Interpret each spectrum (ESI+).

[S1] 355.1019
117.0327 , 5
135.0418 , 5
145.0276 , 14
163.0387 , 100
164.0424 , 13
[M+H]+ of Chlorogenic Acid (C16H18O9); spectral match. O=C(C=Cc1ccc(O)c(O)c1)OC1CC(O)(C(=O)O)CC(O)C1O Ambiguous: Cryptochlorogenic acid (O=C(C=Cc1ccc(O)c(O)c1)OC1C(O)CC(O)(C(=O)O)CC1O) fits too. tR 1.6 min.
Peaks:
  m/z 163.0387 C9H7O3+
  m/z 145.0276 C9H5O2+
  m/z 117.0327 C8H5O+

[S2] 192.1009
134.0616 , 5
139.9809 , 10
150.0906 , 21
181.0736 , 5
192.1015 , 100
Ion formula C11H14NO2+; adduct and structure open. (p = 1.00). tR 1.9 min.
Peaks:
  m/z 192.1015 precursor
  m/z 150.0906 C9H12NO+

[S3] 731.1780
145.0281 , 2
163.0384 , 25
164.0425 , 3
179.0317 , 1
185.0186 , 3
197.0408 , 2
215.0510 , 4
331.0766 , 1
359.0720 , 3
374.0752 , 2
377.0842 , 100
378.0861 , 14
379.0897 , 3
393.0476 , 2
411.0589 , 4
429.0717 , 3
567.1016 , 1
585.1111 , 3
Ion formula C32H36NaO18+; adduct and structure open. Likely class: Organooxygen compounds. (p = 1.00). tR 2.1 min.
Peaks:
  m/z 163.0384 C9H7O3+

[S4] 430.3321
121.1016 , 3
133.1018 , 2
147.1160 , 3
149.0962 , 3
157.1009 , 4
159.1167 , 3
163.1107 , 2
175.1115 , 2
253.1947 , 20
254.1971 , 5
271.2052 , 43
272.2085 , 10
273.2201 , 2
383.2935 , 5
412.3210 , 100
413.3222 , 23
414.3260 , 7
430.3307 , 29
Ion formula C27H44NO3+; adduct and structure open. (p = 1.00). tR 2.8 min.
Peaks:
  m/z 430.3307 precursor
  m/z 412.3210 C27H42NO2+
  m/z 383.2935 C26H39O2+
  m/z 271.2052 C19H27O+
  m/z 253.1947 C19H25+

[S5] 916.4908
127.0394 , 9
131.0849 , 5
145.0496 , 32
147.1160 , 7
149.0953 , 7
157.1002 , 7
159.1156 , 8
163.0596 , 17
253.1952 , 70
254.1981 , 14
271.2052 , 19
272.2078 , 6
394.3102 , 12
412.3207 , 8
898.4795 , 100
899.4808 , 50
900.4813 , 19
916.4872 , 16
Likely formula C45H73NO18 ([M+H]+, ion C45H74NO18+). (p = 0.97). tR 2.8 min.
Peaks:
  m/z 916.4872 precursor
  m/z 898.4795 C45H72NO17+
  m/z 412.3207 C27H42NO2+
  m/z 394.3102 C27H40NO+
  m/z 271.2052 C19H27O+
  m/z 253.1952 C19H25+
  m/z 163.0596 C6H11O5+
  m/z 159.1156 C12H15+
  m/z 157.1002 C12H13+
  m/z 149.0953 C10H13O+
  m/z 147.1160 C11H15+
  m/z 145.0496 C6H9O4+
  m/z 131.0849 C10H11+
  m/z 127.0394 C6H7O3+
Structure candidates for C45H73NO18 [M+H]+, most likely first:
  CC1CNC2(OC3CC4C5CC=C6CC(OC7OC(CO)C(OC8OC(CO)C(O)C(O)C8OC8OC(CO)C(O)C(O)C8O)C(O)C7O)CCC6(C)C5CCC4(C)C3C2C)C(O)C1 (in silico), p=11%
  CC1CNC2(OC3CC4C5CC=C6CC(OC7OC(CO)C(O)C(OC8OC(CO)C(O)C(O)C8O)C7OC7OC(CO)C(O)C(O)C7O)CCC6(C)C5CCC4(C)C3C2C)C(O)C1 (in silico), p=8%
  other, p=81%

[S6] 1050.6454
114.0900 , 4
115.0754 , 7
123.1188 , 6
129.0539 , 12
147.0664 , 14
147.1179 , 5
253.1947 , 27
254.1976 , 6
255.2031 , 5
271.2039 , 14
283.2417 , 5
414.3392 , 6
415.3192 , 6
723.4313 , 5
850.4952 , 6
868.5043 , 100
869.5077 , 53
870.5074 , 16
Not annotated. tR 3.5 min.

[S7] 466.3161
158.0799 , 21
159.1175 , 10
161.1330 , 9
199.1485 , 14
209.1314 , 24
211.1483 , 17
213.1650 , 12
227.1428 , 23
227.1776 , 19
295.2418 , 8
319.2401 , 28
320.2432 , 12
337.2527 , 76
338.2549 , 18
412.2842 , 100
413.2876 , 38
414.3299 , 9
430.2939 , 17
Tentative: glycocholic acid (C26H43NO6, [M+H]+), CC(CCC(=O)NCC(=O)O)C1CCC2C3C(O)CC4CC(O)CCC4(C)C3CC(O)C12C, or a close isomer. The isomer glycohyocholic acid (CC(CCC(=O)NCC(=O)O)C1CCC2C3C(O)C(O)C4CC(O)CCC4(C)C3CCC12C) fits about as well. Compound class: Lipids and lipid-like molecules / Steroids and steroid derivatives. tR 4.2 min.
Peaks:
  m/z 430.2939 C26H40NO4+
  m/z 412.2842 C26H38NO3+
  m/z 337.2527 C24H33O+
  m/z 319.2401 C24H31+
  m/z 227.1776 C17H23+
  m/z 227.1428 C16H19O+
  m/z 213.1650 C16H21+
  m/z 211.1483 C16H19+
  m/z 209.1314 C16H17+
  m/z 199.1485 C15H19+
  m/z 159.1175 C12H15+
  m/z 158.0799 C7H12NO3+

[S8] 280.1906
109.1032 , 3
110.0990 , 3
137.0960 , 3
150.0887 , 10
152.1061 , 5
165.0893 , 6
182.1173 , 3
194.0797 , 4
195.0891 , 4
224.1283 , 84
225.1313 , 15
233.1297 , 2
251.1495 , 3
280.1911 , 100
Likely formula C16H25NO3 ([M+H]+, ion C16H26NO3+). (p = 0.96). tR 5.8 min.
Peaks:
  m/z 280.1911 precursor
  m/z 224.1283 C12H18NO3+
  m/z 194.0797 C10H12NO3+
  m/z 152.1061 C9H14NO+

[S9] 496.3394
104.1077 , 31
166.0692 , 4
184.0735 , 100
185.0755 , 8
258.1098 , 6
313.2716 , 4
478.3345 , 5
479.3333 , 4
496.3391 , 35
lysophosphatidylcholine; LPC 16:0; C24H50NO7P; [M+H]+. The spectrum gives chain length, not branching or attachment site. tR 5.8 min.
Peaks:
  m/z 496.3391 precursor
  m/z 313.2716 C19H37O3+
  m/z 258.1098 C8H21NO6P+
  m/z 184.0735 C5H15NO4P+
  m/z 104.1077 C5H14NO+

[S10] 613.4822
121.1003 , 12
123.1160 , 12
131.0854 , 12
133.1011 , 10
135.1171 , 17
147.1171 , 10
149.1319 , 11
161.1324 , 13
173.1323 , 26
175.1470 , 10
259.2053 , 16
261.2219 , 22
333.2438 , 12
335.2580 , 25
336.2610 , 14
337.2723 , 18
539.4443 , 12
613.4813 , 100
Likely formula C39H64O5 ([M+H]+, ion C39H65O5+). Likely class: Glycerolipids. (p = 0.94). tR 8.2 min.
Peaks:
  m/z 613.4813 precursor
  m/z 539.4443 C36H59O3+
  m/z 337.2723 C21H37O3+
  m/z 335.2580 C21H35O3+
  m/z 333.2438 C21H33O3+
  m/z 261.2219 C18H29O+
  m/z 259.2053 C18H27O+
  m/z 175.1470 C13H19+
  m/z 173.1323 C13H17+
  m/z 161.1324 C12H17+
  m/z 149.1319 C11H17+
  m/z 147.1171 C11H15+
  m/z 135.1171 C10H15+
  m/z 133.1011 C10H13+
  m/z 131.0854 C10H11+
  m/z 123.1160 C9H15+
  m/z 121.1003 C9H13+

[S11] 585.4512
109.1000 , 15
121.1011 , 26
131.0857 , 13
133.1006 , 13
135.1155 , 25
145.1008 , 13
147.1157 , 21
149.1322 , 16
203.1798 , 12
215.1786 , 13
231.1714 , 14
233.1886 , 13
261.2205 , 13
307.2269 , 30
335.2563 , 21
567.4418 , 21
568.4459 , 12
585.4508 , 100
Ion formula C37H61O5+; adduct and structure open. Likely class: Glycerolipids. (p = 1.00). tR 8.5 min.
Peaks:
  m/z 585.4508 precursor
  m/z 567.4418 C37H59O4+
  m/z 335.2563 C21H35O3+
  m/z 307.2269 C19H31O3+
  m/z 261.2205 C18H29O+
  m/z 233.1886 C16H25O+
  m/z 215.1786 C16H23+
  m/z 203.1798 C15H23+
  m/z 149.1322 C11H17+
  m/z 147.1157 C11H15+
  m/z 145.1008 C11H13+
  m/z 135.1155 C10H15+
  m/z 133.1006 C10H13+
  m/z 131.0857 C10H11+
  m/z 121.1011 C9H13+
  m/z 109.1000 C8H13+

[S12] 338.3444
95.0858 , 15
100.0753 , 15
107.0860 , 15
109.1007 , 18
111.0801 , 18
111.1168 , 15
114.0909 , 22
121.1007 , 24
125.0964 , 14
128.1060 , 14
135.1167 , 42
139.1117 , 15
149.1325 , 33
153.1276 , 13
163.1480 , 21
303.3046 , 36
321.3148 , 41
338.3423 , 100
[M+H]+ of FA 22:1 amide, C22H43NO. (p = 0.98). tR 8.6 min.
Peaks:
  m/z 338.3423 precursor
  m/z 321.3148 C22H41O+
  m/z 303.3046 C22H39+
  m/z 163.1480 C12H19+
  m/z 153.1276 C10H17O+
  m/z 149.1325 C11H17+
  m/z 139.1117 C9H15O+
  m/z 135.1167 C10H15+
  m/z 128.1060 C7H14NO+
  m/z 125.0964 C8H13O+
  m/z 121.1007 C9H13+
  m/z 114.0909 C6H12NO+
  m/z 111.1168 C8H15+
  m/z 111.0801 C7H11O+
  m/z 109.1007 C8H13+
  m/z 107.0860 C8H11+
  m/z 100.0753 C5H10NO+
  m/z 95.0858 C7H11+

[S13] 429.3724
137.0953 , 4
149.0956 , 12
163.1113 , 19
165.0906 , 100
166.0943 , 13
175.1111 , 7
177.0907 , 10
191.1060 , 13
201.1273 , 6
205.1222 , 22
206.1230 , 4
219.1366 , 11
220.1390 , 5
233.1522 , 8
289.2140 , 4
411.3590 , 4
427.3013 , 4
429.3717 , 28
Ion formula probably C29H49O2+. Likely class: Prenol lipids. (p = 0.82). tR 9.2 min.
Peaks:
  m/z 429.3717 precursor
  m/z 411.3590 C29H47O+
  m/z 289.2140 C19H29O2+
  m/z 233.1522 C15H21O2+
  m/z 219.1366 C14H19O2+
  m/z 205.1222 C13H17O2+
  m/z 201.1273 C14H17O+
  m/z 191.1060 C12H15O2+
  m/z 177.0907 C11H13O2+
  m/z 175.1111 C12H15O+
  m/z 165.0906 C10H13O2+
  m/z 163.1113 C11H15O+
  m/z 149.0956 C10H13O+
  m/z 137.0953 C9H13O+

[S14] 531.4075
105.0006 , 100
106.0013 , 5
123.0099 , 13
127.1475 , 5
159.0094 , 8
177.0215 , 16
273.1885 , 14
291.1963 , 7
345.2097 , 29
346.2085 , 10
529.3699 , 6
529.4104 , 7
Likely formula C30H58O5S ([M+H]+, ion C30H59O5S+). (p = 0.96). tR 9.3 min.
Peaks:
  m/z 345.2097 C18H33O4S+
  m/z 273.1885 C15H29O2S+
  m/z 177.0215 C6H9O4S+
  m/z 127.1475 C9H19+
  m/z 123.0099 C3H7O3S+
  m/z 105.0006 C3H5O2S+
Structure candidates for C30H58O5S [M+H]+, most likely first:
  Didodecyl 3,3'-sulphinylbispropionate, CCCCCCCCCCCCOC(=O)CC[S+]([O-])CCC(=O)OCCCCCCCCCCCC, p=44%
  CCCCCCCCCCCCOC(=O)CCSCCC(=O)OCCCCCCC(O)CCCCC, p=4%
  CCCCCCCCCCCCOC(=O)CCSCC(O)C(=O)OCCCCCCCCCCCC, p=3%
  CCCCCCCCCCCCOC(=O)CCSCCC(=O)OCCCCCCCCCCCCO (in silico), p=3%
  other, p=46%

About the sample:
Species: Solanum umbelliferum
Instrument: maXis
Material: leaf
Method: maXis QTOF, C18, positive mode
Data set: 3D Nightshade MaXis
Repository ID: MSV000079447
